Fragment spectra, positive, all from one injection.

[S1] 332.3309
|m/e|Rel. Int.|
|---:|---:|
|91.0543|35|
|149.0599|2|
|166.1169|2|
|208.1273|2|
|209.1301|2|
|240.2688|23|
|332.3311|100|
Composition C23H42N+; not identified further. Class: Benzene and substituted derivatives. Confidence 1.00. It comes off at 462 s.
Fragment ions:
- m/z 91.0543 C7H7+
- m/z 240.2688 C16H34N+ (loss of C7H8)
- m/z 332.3311 precursor

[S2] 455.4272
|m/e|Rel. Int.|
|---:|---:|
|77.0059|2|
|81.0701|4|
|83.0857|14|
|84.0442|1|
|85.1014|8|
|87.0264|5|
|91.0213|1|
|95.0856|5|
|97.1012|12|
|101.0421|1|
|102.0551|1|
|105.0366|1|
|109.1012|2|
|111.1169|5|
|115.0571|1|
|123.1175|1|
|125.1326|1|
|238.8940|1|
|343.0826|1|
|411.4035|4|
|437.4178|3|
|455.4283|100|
Level 4: C32H55O+. It comes off at 424 s.
Fragment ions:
- m/z 81.0701 C6H9+
- m/z 83.0857 C6H11+
- m/z 85.1014 C6H13+
- m/z 95.0856 C7H11+
- m/z 97.1012 C7H13+
- m/z 109.1012 C8H13+
- m/z 111.1169 C8H15+
- m/z 123.1175 C9H15+
- m/z 125.1326 C9H17+
- m/z 437.4178 C32H53+ (loss of H2O)
- m/z 455.4283 precursor

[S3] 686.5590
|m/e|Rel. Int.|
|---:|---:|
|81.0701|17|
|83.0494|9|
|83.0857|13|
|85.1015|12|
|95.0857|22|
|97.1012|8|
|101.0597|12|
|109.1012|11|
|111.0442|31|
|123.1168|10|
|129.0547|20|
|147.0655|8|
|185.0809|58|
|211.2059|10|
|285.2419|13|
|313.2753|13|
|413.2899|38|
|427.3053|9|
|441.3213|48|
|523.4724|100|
Best ion formula, uncertain: C39H76NO8+. It comes off at 375 s.
Fragment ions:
- m/z 81.0701 C6H9+
- m/z 83.0494 C5H7O+
- m/z 83.0857 C6H11+
- m/z 85.1015 C6H13+
- m/z 95.0857 C7H11+
- m/z 97.1012 C7H13+
- m/z 101.0597 C5H9O2+
- m/z 109.1012 C8H13+
- m/z 111.0442 C6H7O2+
- m/z 123.1168 C9H15+
- m/z 129.0547 C6H9O3+
- m/z 147.0655 C6H11O4+
- m/z 185.0809 C9H13O4+
- m/z 211.2059 C14H27O+
- m/z 285.2419 C17H33O3+
- m/z 313.2753 C19H37O3+
- m/z 413.2899 C23H41O6+
- m/z 427.3053 C24H43O6+
- m/z 441.3213 C25H45O6+
- m/z 523.4724 C33H63O4+

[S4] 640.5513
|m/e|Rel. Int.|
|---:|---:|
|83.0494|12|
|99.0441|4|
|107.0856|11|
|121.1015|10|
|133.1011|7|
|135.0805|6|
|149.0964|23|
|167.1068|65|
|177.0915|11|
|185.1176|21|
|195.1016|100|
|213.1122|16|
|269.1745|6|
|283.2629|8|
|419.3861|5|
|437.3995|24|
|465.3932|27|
Ion C38H74NO6+, likely [M+NH4]+ of C38H70O6; structure open. Confidence 0.97. It comes off at 380 s.
Fragment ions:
- m/z 83.0494 C5H7O+
- m/z 99.0441 C5H7O2+
- m/z 107.0856 C8H11+
- m/z 121.1015 C9H13+
- m/z 133.1011 C10H13+
- m/z 135.0805 C9H11O+
- m/z 149.0964 C10H13O+
- m/z 167.1068 C10H15O2+
- m/z 177.0915 C11H13O2+
- m/z 185.1176 C10H17O3+
- m/z 195.1016 C11H15O3+
- m/z 213.1122 C11H17O4+
- m/z 269.1745 C15H25O4+
- m/z 283.2629 C18H35O2+
- m/z 419.3861 C28H51O2+
- m/z 437.3995 C28H53O3+
- m/z 465.3932 C29H53O4+

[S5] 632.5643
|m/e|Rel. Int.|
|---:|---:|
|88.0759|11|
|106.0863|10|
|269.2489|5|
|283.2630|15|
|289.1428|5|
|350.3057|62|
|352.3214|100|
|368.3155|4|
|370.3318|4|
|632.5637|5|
Ion C40H74NO4+, likely [M+H]+ of C40H73NO4; structure open. Class: Fatty Acyls. Confidence 0.99. It comes off at 372 s.
Possible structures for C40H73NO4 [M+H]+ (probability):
- CCCCCC=CCC=CCCCCCCCC(=O)N(CCO)CCOC(=O)CCCCCCCC=CCCCCCCCC (in silico), p=8%
- CCCCCC=CCC=CCCCCCCCC(=O)OCCNCCOC(=O)CCCCCCCC=CCCCCCCCC (in silico), p=5%
- not listed, p=87%
Fragment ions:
- m/z 88.0759 C4H10NO+
- m/z 106.0863 C4H12NO2+
- m/z 269.2489 C17H33O2+
- m/z 283.2630 C18H35O2+
- m/z 350.3057 C22H40NO2+
- m/z 352.3214 C22H42NO2+
- m/z 368.3155 C22H42NO3+
- m/z 370.3318 C22H44NO3+
- m/z 632.5637 precursor

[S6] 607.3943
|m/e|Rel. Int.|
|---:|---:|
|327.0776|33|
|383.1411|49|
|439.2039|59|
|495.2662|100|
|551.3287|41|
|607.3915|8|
Ion C38H56O4P+, likely [M+H]+ of C38H55O4P; structure open. Class: Organic phosphoric acids and derivatives. Confidence 0.97. It comes off at 354 s.
Possible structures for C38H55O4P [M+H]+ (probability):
- CC(C)(C)c1ccc(OP(=O)(Oc2ccc(C(C)(C)C)cc2C(C)(C)C)Oc2ccc(C(C)(C)C)cc2C(C)(C)C)cc1 (in silico), p=15%
- (2-tert-butylphenyl) bis(2,4-ditert-butylphenyl) phosphate, CC(C)(C)c1ccc(OP(=O)(Oc2ccccc2C(C)(C)C)Oc2ccc(C(C)(C)C)cc2C(C)(C)C)c(C(C)(C)C)c1, p=14%
- not listed, p=71%
Fragment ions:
- m/z 327.0776 C18H16O4P+
- m/z 383.1411 C22H24O4P+
- m/z 439.2039 C26H32O4P+
- m/z 495.2662 C30H40O4P+
- m/z 551.3287 C34H48O4P+ (loss of C4H8)
- m/z 607.3915 precursor

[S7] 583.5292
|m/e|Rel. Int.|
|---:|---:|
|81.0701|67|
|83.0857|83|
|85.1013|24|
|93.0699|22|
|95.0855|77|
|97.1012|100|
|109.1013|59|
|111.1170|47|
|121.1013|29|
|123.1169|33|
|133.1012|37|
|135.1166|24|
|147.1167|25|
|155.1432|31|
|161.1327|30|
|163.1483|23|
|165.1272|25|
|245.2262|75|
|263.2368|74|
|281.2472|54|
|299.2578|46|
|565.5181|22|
Ion C36H71O5+, likely [M+H]+ of C36H70O5; structure open. Confidence 0.78. It comes off at 360 s.
Fragment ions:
- m/z 81.0701 C6H9+
- m/z 83.0857 C6H11+
- m/z 85.1013 C6H13+
- m/z 93.0699 C7H9+
- m/z 95.0855 C7H11+
- m/z 97.1012 C7H13+
- m/z 109.1013 C8H13+
- m/z 111.1170 C8H15+
- m/z 121.1013 C9H13+
- m/z 123.1169 C9H15+
- m/z 133.1012 C10H13+
- m/z 135.1166 C10H15+
- m/z 147.1167 C11H15+
- m/z 155.1432 C10H19O+
- m/z 161.1327 C12H17+
- m/z 163.1483 C12H19+
- m/z 165.1272 C11H17O+
- m/z 245.2262 C18H29+
- m/z 263.2368 C18H31O+
- m/z 281.2472 C18H33O2+
- m/z 299.2578 C18H35O3+
- m/z 565.5181 C36H69O4+ (loss of H2O)

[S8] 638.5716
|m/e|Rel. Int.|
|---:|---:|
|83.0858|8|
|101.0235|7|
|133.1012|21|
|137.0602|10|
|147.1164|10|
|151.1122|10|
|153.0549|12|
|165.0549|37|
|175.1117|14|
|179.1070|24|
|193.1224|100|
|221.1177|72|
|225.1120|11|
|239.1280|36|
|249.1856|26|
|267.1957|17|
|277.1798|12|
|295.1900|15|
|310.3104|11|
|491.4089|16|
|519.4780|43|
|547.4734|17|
Ion C39H76NO5+, likely [M+NH4]+ of C39H72O5; structure open. Confidence 0.93. It comes off at 454 s.
Fragment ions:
- m/z 83.0858 C6H11+
- m/z 101.0235 C4H5O3+
- m/z 133.1012 C10H13+
- m/z 137.0602 C8H9O2+
- m/z 147.1164 C11H15+
- m/z 151.1122 C10H15O+
- m/z 153.0549 C8H9O3+
- m/z 165.0549 C9H9O3+
- m/z 175.1117 C12H15O+
- m/z 179.1070 C11H15O2+
- m/z 193.1224 C12H17O2+
- m/z 221.1177 C13H17O3+
- m/z 225.1120 C12H17O4+
- m/z 239.1280 C13H19O4+
- m/z 249.1856 C16H25O2+
- m/z 267.1957 C16H27O3+
- m/z 277.1798 C17H25O3+
- m/z 295.1900 C17H27O4+
- m/z 310.3104 C20H40NO+
- m/z 519.4780 C34H63O3+

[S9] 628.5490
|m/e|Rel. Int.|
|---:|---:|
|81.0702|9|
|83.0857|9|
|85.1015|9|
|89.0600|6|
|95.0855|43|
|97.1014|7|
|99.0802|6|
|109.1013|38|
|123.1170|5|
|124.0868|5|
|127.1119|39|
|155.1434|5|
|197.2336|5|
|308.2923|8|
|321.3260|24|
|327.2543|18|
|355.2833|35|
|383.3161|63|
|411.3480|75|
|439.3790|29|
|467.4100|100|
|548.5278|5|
Lipid: TG 34:0 (C37H70O6, [M+NH4]+). It comes off at 438 s.
Fragment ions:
- m/z 81.0702 C6H9+
- m/z 83.0857 C6H11+
- m/z 85.1015 C6H13+
- m/z 95.0855 C7H11+
- m/z 97.1014 C7H13+
- m/z 99.0802 C6H11O+
- m/z 109.1013 C8H13+
- m/z 123.1170 C9H15+
- m/z 127.1119 C8H15O+
- m/z 155.1434 C10H19O+
- m/z 327.2543 C19H35O4+
- m/z 355.2833 C21H39O4+
- m/z 383.3161 C23H43O4+
- m/z 411.3480 C25H47O4+
- m/z 439.3790 C27H51O4+
- m/z 467.4100 C29H55O4+

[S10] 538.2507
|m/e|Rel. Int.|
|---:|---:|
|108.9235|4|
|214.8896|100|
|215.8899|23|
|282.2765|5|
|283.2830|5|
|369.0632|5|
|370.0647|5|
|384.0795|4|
No annotation. It comes off at 407 s.

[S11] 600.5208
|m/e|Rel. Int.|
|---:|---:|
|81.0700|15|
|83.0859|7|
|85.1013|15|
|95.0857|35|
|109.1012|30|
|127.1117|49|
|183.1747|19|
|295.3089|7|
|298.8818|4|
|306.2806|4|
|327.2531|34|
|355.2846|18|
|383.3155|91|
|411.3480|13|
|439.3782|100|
triacylglycerol; TG 32:0; C35H66O6; [M+NH4]+. It comes off at 429 s.
Fragment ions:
- m/z 81.0700 C6H9+
- m/z 83.0859 C6H11+
- m/z 85.1013 C6H13+
- m/z 95.0857 C7H11+
- m/z 109.1012 C8H13+
- m/z 127.1117 C8H15O+
- m/z 183.1747 C12H23O+
- m/z 306.2806 C20H36NO+
- m/z 327.2531 C19H35O4+
- m/z 355.2846 C21H39O4+
- m/z 383.3155 C23H43O4+
- m/z 411.3480 C25H47O4+
- m/z 439.3782 C27H51O4+

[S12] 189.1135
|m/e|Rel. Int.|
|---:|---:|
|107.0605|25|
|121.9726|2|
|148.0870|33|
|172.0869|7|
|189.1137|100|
Composition C10H13N4+; not identified further. May be an in-source fragment. Confidence 0.99. It comes off at 463 s.
Fragment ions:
- m/z 107.0605 C6H7N2+ (loss of C4H6N2)
- m/z 148.0870 C8H10N3+ (loss of C2H3N)
- m/z 172.0869 C10H10N3+ (loss of NH3)
- m/z 189.1137 precursor

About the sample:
MS platform: Q-Exactive
Study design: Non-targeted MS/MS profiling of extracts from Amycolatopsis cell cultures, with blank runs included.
Run type: blank
Method: Q-Exactive LC-MS/MS
Study: Amycolatopsis Extracts
Keywords: Amycolatopsis, LC-MS/MS, extracts
